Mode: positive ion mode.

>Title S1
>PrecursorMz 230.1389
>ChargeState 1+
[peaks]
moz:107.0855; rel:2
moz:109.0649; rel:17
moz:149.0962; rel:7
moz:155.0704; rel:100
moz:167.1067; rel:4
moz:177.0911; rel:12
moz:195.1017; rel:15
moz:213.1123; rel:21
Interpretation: The ion is C11H20NO4+. Observed at 4.7 min.
Assigned peaks: 213.1123 C11H17O4+ | 195.1017 C11H15O3+ | 177.0911 C11H13O2+ | 167.1067 C10H15O2+ | 155.0704 C8H11O3+ | 149.0962 C10H13O+ | 109.0649 C7H9O+

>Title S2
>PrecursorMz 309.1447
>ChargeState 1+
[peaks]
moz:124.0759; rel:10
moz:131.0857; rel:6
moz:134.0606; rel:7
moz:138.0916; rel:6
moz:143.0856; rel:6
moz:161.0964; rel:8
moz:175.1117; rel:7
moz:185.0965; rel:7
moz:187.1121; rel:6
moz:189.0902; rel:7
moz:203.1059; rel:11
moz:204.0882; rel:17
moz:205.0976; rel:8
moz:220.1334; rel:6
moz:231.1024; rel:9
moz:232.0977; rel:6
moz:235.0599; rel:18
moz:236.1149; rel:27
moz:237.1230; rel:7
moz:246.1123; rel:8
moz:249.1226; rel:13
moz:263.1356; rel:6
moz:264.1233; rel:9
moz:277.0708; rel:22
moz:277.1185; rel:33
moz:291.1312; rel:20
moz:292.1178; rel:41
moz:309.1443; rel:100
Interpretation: The ion is C15H21N2O5+. Observed at 4.7 min.
Assigned peaks: 309.1443 C15H21N2O5+ precursor | 292.1178 C15H18NO5+ | 277.1185 C14H17N2O4+ | 264.1233 C14H18NO4+ | 246.1123 C14H16NO3+ | 237.1230 C12H17N2O3+ | 236.1149 C12H16N2O3+• | 235.0599 C12H11O5+ | 232.0977 C13H14NO3+ | 231.1024 C14H15O3+ | 220.1334 C13H18NO2+ | 205.0976 C11H13N2O2+ | 203.1059 C13H15O2+ | 187.1121 C13H15O+ | 185.0965 C13H13O+ | 175.1117 C12H15O+ | 161.0964 C11H13O+ | 143.0856 C11H11+ | 138.0916 C8H12NO+ | 134.0606 C8H8NO+ | 131.0857 C10H11+ | 124.0759 C7H10NO+

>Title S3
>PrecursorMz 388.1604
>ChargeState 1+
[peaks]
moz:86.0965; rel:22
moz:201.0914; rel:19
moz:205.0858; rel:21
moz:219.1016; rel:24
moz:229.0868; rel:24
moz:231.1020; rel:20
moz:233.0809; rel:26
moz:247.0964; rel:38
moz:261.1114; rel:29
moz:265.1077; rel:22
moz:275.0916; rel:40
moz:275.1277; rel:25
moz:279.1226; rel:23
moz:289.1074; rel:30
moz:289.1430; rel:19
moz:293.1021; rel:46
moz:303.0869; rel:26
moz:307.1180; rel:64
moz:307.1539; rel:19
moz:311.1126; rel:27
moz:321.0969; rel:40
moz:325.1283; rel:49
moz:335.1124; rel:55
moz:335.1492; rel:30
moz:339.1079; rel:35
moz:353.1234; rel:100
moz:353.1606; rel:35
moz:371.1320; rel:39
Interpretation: The ion is C17H26NO9+. Likely class: Prenol lipids. Observed at 4.7 min.
Assigned peaks: 353.1234 C17H21O8+ | 339.1079 C16H19O8+ | 335.1124 C17H19O7+ | 325.1283 C16H21O7+ | 321.0969 C16H17O7+ | 311.1126 C15H19O7+ | 307.1180 C16H19O6+ | 303.0869 C16H15O6+ | 293.1021 C15H17O6+ | 289.1074 C16H17O5+ | 279.1226 C15H19O5+ | 275.1277 C16H19O4+ | 275.0916 C15H15O5+ | 265.1077 C14H17O5+ | 247.0964 C14H15O4+ | 231.1020 C14H15O3+ | 229.0868 C14H13O3+ | 219.1016 C13H15O3+ | 205.0858 C12H13O3+ | 201.0914 C13H13O2+

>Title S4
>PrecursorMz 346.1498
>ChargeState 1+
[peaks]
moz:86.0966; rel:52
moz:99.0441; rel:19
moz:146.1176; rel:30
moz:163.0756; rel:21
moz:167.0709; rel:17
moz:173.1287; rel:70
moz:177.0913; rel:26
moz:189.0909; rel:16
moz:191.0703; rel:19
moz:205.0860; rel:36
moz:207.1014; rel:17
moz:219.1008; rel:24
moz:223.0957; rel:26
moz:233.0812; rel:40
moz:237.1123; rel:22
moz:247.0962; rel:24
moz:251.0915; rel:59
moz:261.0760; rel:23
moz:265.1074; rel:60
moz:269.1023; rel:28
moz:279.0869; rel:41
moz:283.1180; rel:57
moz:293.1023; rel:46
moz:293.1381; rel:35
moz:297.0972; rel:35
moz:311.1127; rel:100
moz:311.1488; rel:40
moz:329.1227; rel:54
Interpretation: The ion is C15H24NO8+. Observed at 4.7 min.
Assigned peaks: 329.1227 C15H21O8+ | 311.1127 C15H19O7+ | 297.0972 C14H17O7+ | 293.1023 C15H17O6+ | 283.1180 C14H19O6+ | 279.0869 C14H15O6+ | 269.1023 C13H17O6+ | 265.1074 C14H17O5+ | 261.0760 C14H13O5+ | 251.0915 C13H15O5+ | 247.0962 C14H15O4+ | 237.1123 C13H17O4+ | 233.0812 C13H13O4+ | 223.0957 C12H15O4+ | 207.1014 C12H15O3+ | 205.0860 C12H13O3+ | 189.0909 C12H13O2+ | 177.0913 C11H13O2+ | 167.0709 C9H11O3+ | 163.0756 C10H11O2+ | 99.0441 C5H7O2+

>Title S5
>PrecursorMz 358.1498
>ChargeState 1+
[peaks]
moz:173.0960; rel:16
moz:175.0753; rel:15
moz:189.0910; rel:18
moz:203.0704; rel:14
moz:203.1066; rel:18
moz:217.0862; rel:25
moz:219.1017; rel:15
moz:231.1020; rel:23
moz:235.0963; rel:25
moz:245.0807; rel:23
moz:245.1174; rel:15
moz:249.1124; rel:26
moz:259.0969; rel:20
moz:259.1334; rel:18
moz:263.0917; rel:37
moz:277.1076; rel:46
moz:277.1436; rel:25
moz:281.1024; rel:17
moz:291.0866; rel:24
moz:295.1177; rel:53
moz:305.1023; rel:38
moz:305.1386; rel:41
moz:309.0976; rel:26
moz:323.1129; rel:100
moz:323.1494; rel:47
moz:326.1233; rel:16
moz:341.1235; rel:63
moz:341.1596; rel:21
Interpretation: The ion is C16H24NO8+. Observed at 4.7 min.
Assigned peaks: 341.1235 C16H21O8+ | 326.1233 C15H20NO7+ | 323.1129 C16H19O7+ | 309.0976 C15H17O7+ | 305.1023 C16H17O6+ | 295.1177 C15H19O6+ | 291.0866 C15H15O6+ | 281.1024 C14H17O6+ | 277.1076 C15H17O5+ | 263.0917 C14H15O5+ | 259.0969 C15H15O4+ | 249.1124 C14H17O4+ | 245.1174 C15H17O3+ | 245.0807 C14H13O4+ | 235.0963 C13H15O4+ | 231.1020 C14H15O3+ | 219.1017 C13H15O3+ | 217.0862 C13H13O3+ | 203.1066 C13H15O2+ | 189.0910 C12H13O2+ | 175.0753 C11H11O2+ | 173.0960 C12H13O+

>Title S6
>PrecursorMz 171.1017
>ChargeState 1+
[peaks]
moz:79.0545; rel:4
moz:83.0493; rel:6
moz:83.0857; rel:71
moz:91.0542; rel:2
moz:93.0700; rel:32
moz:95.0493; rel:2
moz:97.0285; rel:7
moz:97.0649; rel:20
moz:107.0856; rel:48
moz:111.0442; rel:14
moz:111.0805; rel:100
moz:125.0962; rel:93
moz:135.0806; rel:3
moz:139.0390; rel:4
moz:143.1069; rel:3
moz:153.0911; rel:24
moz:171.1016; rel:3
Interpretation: The ion is C9H15O3+. Likely class: Lactones. Observed at 4.7 min.
Assigned peaks: 171.1016 C9H15O3+ precursor | 153.0911 C9H13O2+ | 125.0962 C8H13O+ | 111.0805 C7H11O+ | 111.0442 C6H7O2+ | 107.0856 C8H11+ | 97.0649 C6H9O+ | 97.0285 C5H5O2+ | 93.0700 C7H9+ | 83.0857 C6H11+ | 83.0493 C5H7O+

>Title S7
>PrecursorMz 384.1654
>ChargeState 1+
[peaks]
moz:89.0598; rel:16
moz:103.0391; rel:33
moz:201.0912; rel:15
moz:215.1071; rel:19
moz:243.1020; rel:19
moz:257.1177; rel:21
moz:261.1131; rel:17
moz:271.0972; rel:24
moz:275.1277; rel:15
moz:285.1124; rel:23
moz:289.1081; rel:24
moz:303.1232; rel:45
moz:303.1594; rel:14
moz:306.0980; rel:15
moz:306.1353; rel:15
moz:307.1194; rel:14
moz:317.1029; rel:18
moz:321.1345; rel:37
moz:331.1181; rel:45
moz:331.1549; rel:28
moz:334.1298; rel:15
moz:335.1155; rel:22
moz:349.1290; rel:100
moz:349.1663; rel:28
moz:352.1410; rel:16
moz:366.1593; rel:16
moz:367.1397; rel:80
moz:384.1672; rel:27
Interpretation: Likely formula C18H22O8 ([M+NH4]+, ion C18H26NO8+). Observed at 4.7 min.
Assigned peaks: 384.1672 C18H26NO8+ precursor | 367.1397 C18H23O8+ | 349.1290 C18H21O7+ | 334.1298 C17H20NO6+ | 331.1181 C18H19O6+ | 321.1345 C17H21O6+ | 317.1029 C17H17O6+ | 306.0980 C15H16NO6+ | 303.1232 C17H19O5+ | 289.1081 C16H17O5+ | 285.1124 C17H17O4+ | 275.1277 C16H19O4+ | 271.0972 C16H15O4+ | 261.1131 C15H17O4+ | 257.1177 C16H17O3+ | 243.1020 C15H15O3+ | 215.1071 C14H15O2+ | 201.0912 C13H13O2+ | 103.0391 C4H7O3+ | 89.0598 C4H9O2+

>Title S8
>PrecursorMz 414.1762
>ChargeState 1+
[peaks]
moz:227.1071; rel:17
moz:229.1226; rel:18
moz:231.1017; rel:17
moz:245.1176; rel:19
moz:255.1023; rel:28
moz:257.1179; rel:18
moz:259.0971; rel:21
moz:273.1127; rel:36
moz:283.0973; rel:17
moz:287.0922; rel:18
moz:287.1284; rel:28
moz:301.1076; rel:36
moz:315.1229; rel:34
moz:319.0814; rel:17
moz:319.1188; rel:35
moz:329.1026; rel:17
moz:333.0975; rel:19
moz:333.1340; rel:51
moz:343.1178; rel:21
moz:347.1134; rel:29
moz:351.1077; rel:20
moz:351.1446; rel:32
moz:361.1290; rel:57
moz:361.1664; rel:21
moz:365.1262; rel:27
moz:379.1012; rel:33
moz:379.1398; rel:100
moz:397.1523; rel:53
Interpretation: Likely formula C19H24O9 ([M+NH4]+, ion C19H28NO9+). Observed at 4.7 min.
Assigned peaks: 379.1398 C19H23O8+ | 361.1290 C19H21O7+ | 351.1446 C18H23O7+ | 351.1077 C17H19O8+ | 347.1134 C18H19O7+ | 343.1178 C19H19O6+ | 333.1340 C18H21O6+ | 333.0975 C17H17O7+ | 329.1026 C18H17O6+ | 319.1188 C17H19O6+ | 319.0814 C16H15O7+ | 315.1229 C18H19O5+ | 301.1076 C17H17O5+ | 287.1284 C17H19O4+ | 287.0922 C16H15O5+ | 283.0973 C17H15O4+ | 273.1127 C16H17O4+ | 257.1179 C16H17O3+ | 255.1023 C16H15O3+ | 245.1176 C15H17O3+ | 231.1017 C14H15O3+ | 229.1226 C15H17O2+ | 227.1071 C15H15O2+

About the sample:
MS platform: Q Exactive
Preparation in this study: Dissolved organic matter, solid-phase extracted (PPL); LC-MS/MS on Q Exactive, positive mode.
Study design: Dissolved organic matter samples were analysed by LC-MS/MS as part of an inter-laboratory comparison. Sample types appear to be A, M and mixtures of A with M at different proportions, with triplicate runs.
Sample: method: Q Exactive, positive mode, MS2; material: dissolved organic matter
Data set: DOM Interlab-LCMS Lab1
Keywords: DOM, Interlab compariso
